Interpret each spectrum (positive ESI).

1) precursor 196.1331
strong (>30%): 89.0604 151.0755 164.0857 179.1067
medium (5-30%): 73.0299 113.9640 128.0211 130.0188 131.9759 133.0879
Fragment formulas: 179.1067 C11H15O2+, 151.0755 C9H11O2+, 73.0299 C3H5O2+. Ion formula C11H18NO2+; adduct and structure open. Likely class: Benzene and substituted derivatives. tR 3.3 min.

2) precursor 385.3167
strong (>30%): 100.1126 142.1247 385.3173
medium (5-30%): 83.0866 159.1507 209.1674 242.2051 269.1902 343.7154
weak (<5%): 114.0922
Peaks explained: 209.1674 C12H21N2O+, 159.1507 C8H19N2O+, 142.1247 C8H16NO+, 114.0922 C6H12NO+, 100.1126 C6H14N+, 83.0866 C6H11+. Ion C20H41N4O3+, likely [M+H]+ of C20H40N4O3; structure open. tR 0.9 min.
Chance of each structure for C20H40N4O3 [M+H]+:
  CC(=O)NCCCCCCNC(=O)CCCCC(=O)NCCCCCCN (in silico): 0.19
  other: 0.81

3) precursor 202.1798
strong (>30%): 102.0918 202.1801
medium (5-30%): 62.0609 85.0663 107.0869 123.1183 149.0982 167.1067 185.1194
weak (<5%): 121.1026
Fragments: 123.1183 C9H15+, 102.0918 C5H12NO+, 62.0609 C2H8NO+. C11H23NO2, [M+H]+: 4-Hydroxy-1-(2-hydroxyethyl)-2,2,6,6-tetramethylpiperidine or an isomer (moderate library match). CC1(C)CC(O)CC(C)(C)N1CCO. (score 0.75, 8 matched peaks). tR 0.8 min.

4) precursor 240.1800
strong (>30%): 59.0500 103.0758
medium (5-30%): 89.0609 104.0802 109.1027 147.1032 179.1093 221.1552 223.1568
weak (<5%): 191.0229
Peaks explained: 223.1568 C10H23O5+, 103.0758 C5H11O2+, 59.0500 C3H7O+. C10H22O5, seen as [M+NH4]+; assigned to Tetraglyme, COCCOCCOCCOCCOC. tR 3.4 min.
Chance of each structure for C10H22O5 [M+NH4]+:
  Tetraglyme, COCCOCCOCCOCCOC: 0.97
  other: 0.03

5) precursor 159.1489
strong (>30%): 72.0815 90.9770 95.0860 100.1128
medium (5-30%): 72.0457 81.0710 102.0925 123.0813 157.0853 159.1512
Peaks explained: 100.1128 C6H14N+, 95.0860 C7H11+, 72.0815 C4H10N+. Ion C8H19N2O+, likely [M+H]+ of C8H18N2O; structure open. tR 1.1 min.

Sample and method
Organism listed for the study: Law enforcement seizures, Powder
Extract: methanol
Material: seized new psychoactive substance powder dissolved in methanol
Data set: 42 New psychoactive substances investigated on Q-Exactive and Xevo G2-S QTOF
